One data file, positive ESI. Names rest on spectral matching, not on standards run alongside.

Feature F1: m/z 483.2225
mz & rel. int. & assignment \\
236.1724 & 19 &  \\
235.1691 & 100 & C15H23O2+ \\
231.0498 & 5 & C9H11O7+ \\
218.1625 & 5 &  \\
217.1585 & 29 & C15H21O+ \\
199.1480 & 10 & C15H19+ \\
189.1642 & 7 & C14H21+ \\
177.1271 & 9 & C12H17O+ \\
175.1480 & 9 & C13H19+ \\
175.1117 & 4 & C12H15O+ \\
173.1326 & 5 & C13H17+ \\
161.0957 & 6 & C11H13O+ \\
159.1167 & 8 & C12H15+ \\
159.0288 & 11 & C6H7O5+ \\
157.1011 & 7 & C12H13+ \\
147.1165 & 9 & C11H15+ \\
147.0804 & 4 & C10H11O+ \\
145.1012 & 4 &  \\
145.0495 & 8 & C6H9O4+ \\
143.0850 & 3 &  \\
137.0961 & 4 & C9H13O+ \\
135.0807 & 3 &  \\
133.1009 & 11 & C10H13+ \\
127.0385 & 21 & C6H7O3+ \\
123.0806 & 3 &  \\
121.1007 & 6 & C9H13+ \\
119.0856 & 8 & C9H11+ \\
111.0802 & 3 &  \\
109.1017 & 3 &  \\
109.0283 & 9 & C6H5O2+ \\
107.0856 & 5 & C8H11+ \\
105.0698 & 4 & C8H9+ \\
105.0182 & 4 & C3H5O4+ \\
97.0287 & 4 &  \\
95.0853 & 3 &  \\
85.0284 & 6 & C4H5O2+ \\
Interpretation: Composition C24H35O10+; not identified further. Retention 4.5 min.

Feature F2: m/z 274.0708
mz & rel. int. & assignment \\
274.0709 & 100 & precursor \\
260.0504 & 2 &  \\
259.0473 & 14 & C13H9NO5+• \\
256.0599 & 3 & C14H10NO4+ \\
246.0767 & 1 &  \\
242.0444 & 1 &  \\
241.0378 & 1 &  \\
232.0563 & 6 &  \\
231.0524 & 44 & C12H9NO4+• \\
230.0445 & 4 & C12H8NO4+ \\
228.0650 & 4 & C13H10NO3+ \\
214.0492 & 2 & C12H8NO3+ \\
213.0422 & 1 &  \\
203.0575 & 6 & C11H9NO3+• \\
200.0708 & 1 &  \\
Interpretation: Composition C14H12NO5+; not identified further. Retention 4.6 min.

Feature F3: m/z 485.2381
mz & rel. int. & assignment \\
238.1876 & 18 &  \\
237.1846 & 100 & C15H25O2+ \\
235.1691 & 7 & C15H23O2+ \\
231.0492 & 3 &  \\
220.1773 & 2 &  \\
219.1739 & 11 & C15H23O+ \\
217.1583 & 7 & C15H21O+ \\
207.1748 & 2 &  \\
201.1630 & 5 & C15H21+ \\
189.1630 & 4 &  \\
179.1430 & 3 &  \\
177.1631 & 2 &  \\
177.1266 & 3 &  \\
167.1071 & 4 &  \\
163.1114 & 2 &  \\
161.1321 & 6 & C12H17+ \\
159.1165 & 4 &  \\
159.0283 & 4 & C6H7O5+ \\
149.1321 & 4 & C11H17+ \\
149.0956 & 2 &  \\
147.1165 & 3 &  \\
145.1007 & 4 &  \\
145.0488 & 4 &  \\
135.1162 & 6 & C10H15+ \\
133.1012 & 5 & C10H13+ \\
127.0385 & 11 & C6H7O3+ \\
123.1167 & 4 & C9H15+ \\
121.1010 & 4 & C9H13+ \\
119.0851 & 2 &  \\
111.0800 & 3 &  \\
109.1010 & 3 &  \\
109.0283 & 4 &  \\
107.0853 & 3 &  \\
105.0182 & 2 &  \\
85.0287 & 3 &  \\
Interpretation: Composition C24H37O10+; not identified further. Retention 4.6 min.

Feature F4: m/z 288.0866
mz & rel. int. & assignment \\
288.0875 & 24 & precursor \\
274.0665 & 15 &  \\
273.0632 & 100 & C14H11NO5+• \\
258.0397 & 7 & C13H8NO5+ \\
255.0528 & 18 & C14H9NO4+• \\
245.0668 & 4 &  \\
244.0599 & 2 &  \\
243.0512 & 2 &  \\
230.0445 & 4 &  \\
228.0610 & 3 &  \\
227.0572 & 19 & C13H9NO3+• \\
219.0648 & 4 &  \\
201.0554 & 2 &  \\
199.0618 & 7 &  \\
177.0088 & 2 &  \\
171.0322 & 2 &  \\
162.0627 & 2 &  \\
161.0599 & 15 & C10H9O2+ \\
154.0201 & 2 &  \\
153.0173 & 35 & C7H5O4+ \\
133.0648 & 4 &  \\
Interpretation: Ion C15H14NO5+, likely [M+H]+ of C15H13NO5; structure open. Retention 4.5 min.

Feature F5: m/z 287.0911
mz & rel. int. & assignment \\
287.0902 & 7 & precursor \\
171.0284 & 5 &  \\
161.0596 & 27 & C10H9O2+ \\
154.0217 & 7 &  \\
153.0179 & 100 & C7H5O4+ \\
137.0593 & 2 & C8H9O2+ \\
133.0642 & 13 & C9H9O+ \\
Interpretation: isosakuranetin, C16H14O5, [M+H]+, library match (level 2). SMILES COc1ccc(C2CC(=O)c3c(O)cc(O)cc3O2)cc1. Retention 4.6 min.

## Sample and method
Source given for the study: food metagenome
MS platform: maXis
Material: food
Method: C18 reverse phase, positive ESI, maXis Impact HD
Extract: ethanol-water
Dataset: GFOP - Food - Plate1-26;28
Keywords: Food, Global FoodOmics, GFOP, Beverage
